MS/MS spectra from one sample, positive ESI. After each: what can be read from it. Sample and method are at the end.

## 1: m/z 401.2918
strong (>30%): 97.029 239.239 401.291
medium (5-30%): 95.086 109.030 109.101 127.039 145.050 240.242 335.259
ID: Ion formula C22H41O6+; adduct and structure open. (p = 0.94). RT 362 s.
Peaks: 401.291 C22H41O6+ (precursor); 335.259 C21H35O3+ (loss of CH6O3); 239.239 C16H31O+; 145.050 C6H9O4+; 127.039 C6H7O3+; 109.101 C8H13+; 109.030 C6H5O2+; 97.029 C5H5O2+; 95.086 C7H11+

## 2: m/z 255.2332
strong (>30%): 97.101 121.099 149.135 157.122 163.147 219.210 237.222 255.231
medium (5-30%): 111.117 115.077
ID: Ion formula C16H31O2+; adduct and structure open. (p = 0.97). RT 443 s.
Peaks: 255.231 C16H31O2+ (precursor); 237.222 C16H29O+ (loss of H2O); 219.210 C16H27+ (loss of 2 H2O); 157.122 C9H17O2+ (loss of C7H14); 121.099 C9H13+; 111.117 C8H15+; 97.101 C7H13+

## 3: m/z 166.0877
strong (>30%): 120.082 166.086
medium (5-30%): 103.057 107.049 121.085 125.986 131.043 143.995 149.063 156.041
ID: Ion formula C9H12NO2+; adduct and structure open. (p = 0.98). RT 48 s.
Peaks: 166.086 C9H12NO2+ (precursor); 120.082 C8H10N+ (loss of CH2O2); 107.049 C7H7O+ (loss of C2H5NO)
Chance of each structure: Cinnamic acid, O=C(O)C=Cc1ccccc1 as [M+NH4]+, p=0.24; Phenylalanine, NC(Cc1ccccc1)C(=O)O as [M+H]+, p=0.07; not listed, p=0.69

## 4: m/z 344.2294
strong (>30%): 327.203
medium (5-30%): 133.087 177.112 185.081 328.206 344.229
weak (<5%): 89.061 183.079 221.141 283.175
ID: [M+NH4]+ of C14H30O8: heptaethylene glycol, OCCOCCOCCOCCOCCOCCOCCO. (p = 0.95). RT 143 s.
Peaks: 344.229 C14H34NO8+ (precursor); 327.203 C14H31O8+ (loss of NH3); 185.081 C9H13O4+; 177.112 C8H17O4+ (*CCOCCOCCOCCO); 133.087 C6H13O3+ (*CCOCCOCCO); 89.061 C4H9O2+ (*CCOCCO)
Chance of each structure for C14H30O8 [M+NH4]+: heptaethylene glycol, OCCOCCOCCOCCOCCOCCOCCO, p=0.95; not listed, p=0.05

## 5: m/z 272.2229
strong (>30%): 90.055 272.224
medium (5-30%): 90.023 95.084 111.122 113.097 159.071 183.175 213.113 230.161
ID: Ion formula C15H30NO3+; adduct and structure open. (p = 0.96). RT 348 s.
Peaks: 272.224 C15H30NO3+ (precursor); 183.175 C12H23O+ (loss of C3H7NO2); 113.097 C7H13O+; 95.084 C7H11+; 90.055 C3H8NO2+
Chance of each structure for C15H29NO3 [M+H]+: 2-(dodecanoylamino)propanoic acid, CCCCCCCCCCCC(=O)NC(C)C(=O)O, p=0.06; N-Dodecanoyl-N-methylglycine, CCCCCCCCCCCC(=O)N(C)CC(=O)O, p=0.05; not listed, p=0.89

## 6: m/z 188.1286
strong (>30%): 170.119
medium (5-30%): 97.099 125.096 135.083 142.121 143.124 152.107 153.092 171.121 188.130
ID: C9H18NO3+; most likely C9H17NO3 as [M+H]+. No structure assigned. Likely class: Fatty Acyls. (p = 0.93). RT 159 s.
Peaks: 188.130 C9H18NO3+ (precursor); 170.119 C9H16NO2+ (loss of H2O); 153.092 C9H13O2+ (loss of H2O + NH3); 152.107 C9H14NO+ (loss of 2 H2O); 142.121 C8H16NO+ (loss of CH2O2); 125.096 C8H13O+ (loss of CH5NO2); 97.099 C7H13+ (loss of C2H5NO3)
Chance of each structure for C9H17NO3 [M+H]+: 9-amino-9-oxononanoic acid, NC(=O)CCCCCCCC(=O)O, p=0.31; 3-(2-amino-2-oxoethyl)-5-methylhexanoic acid, CC(C)CC(CC(N)=O)CC(=O)O, p=0.05; not listed, p=0.64

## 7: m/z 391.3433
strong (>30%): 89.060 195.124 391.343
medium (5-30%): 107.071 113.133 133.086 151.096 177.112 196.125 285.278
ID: C22H47O5+; most likely C22H46O5 as [M+H]+. No structure assigned. Likely class: Organooxygen compounds. (p = 0.96). RT 450 s.
Peaks: 391.343 C22H47O5+ (precursor); 285.278 C18H37O2+; 195.124 C8H19O5+; 151.096 C6H15O4+; 113.133 C8H17+; 107.071 C4H11O3+
Chance of each structure for C22H46O5 [M+H]+: 2-[2-[2-(2-tetradecoxyethoxy)ethoxy]ethoxy]ethanol, CCCCCCCCCCCCCCOCCOCCOCCOCCO, p=0.48; not listed, p=0.52

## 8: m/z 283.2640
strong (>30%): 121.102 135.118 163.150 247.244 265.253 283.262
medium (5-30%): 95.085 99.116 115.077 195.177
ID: C18H35O2+; most likely C18H34O2 as [M+H]+. No structure assigned. (p = 0.99). RT 391 s.
Peaks: 283.262 C18H35O2+ (precursor); 265.253 C18H33O+ (loss of H2O); 247.244 C18H31+ (loss of 2 H2O); 135.118 C10H15+; 121.102 C9H13+; 115.077 C6H11O2+; 99.116 C7H15+; 95.085 C7H11+

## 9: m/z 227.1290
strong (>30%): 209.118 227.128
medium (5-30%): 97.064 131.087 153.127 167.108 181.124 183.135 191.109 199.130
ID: Ion formula C12H19O4+; adduct and structure open. (p = 0.92). RT 260 s.
Peaks: 227.128 C12H19O4+ (precursor); 209.118 C12H17O3+ (loss of H2O); 191.109 C12H15O2+ (loss of 2 H2O); 181.124 C11H17O2+ (loss of CH2O2); 167.108 C10H15O2+ (loss of C2H4O2); 153.127 C10H17O+ (loss of C2H2O3); 131.087 C10H11+ (loss of C2H8O4); 97.064 C6H9O+

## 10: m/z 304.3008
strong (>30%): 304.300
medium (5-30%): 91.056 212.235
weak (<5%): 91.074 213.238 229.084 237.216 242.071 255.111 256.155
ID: Ion formula C21H38N+; adduct and structure open. Likely class: Benzene and substituted derivatives. (p = 0.99). RT 348 s.
Peaks: 304.300 C21H38N+ (precursor); 212.235 C14H30N+ (loss of C7H8); 91.056 C7H7+

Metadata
Organism: Homo sapiens
MS platform: maXis
Material: hand skin swab
Extract: ethanol-water (1:1)
Time: 4 months after first collection (Time2)
Method: maXis Impact, ESI positive
Data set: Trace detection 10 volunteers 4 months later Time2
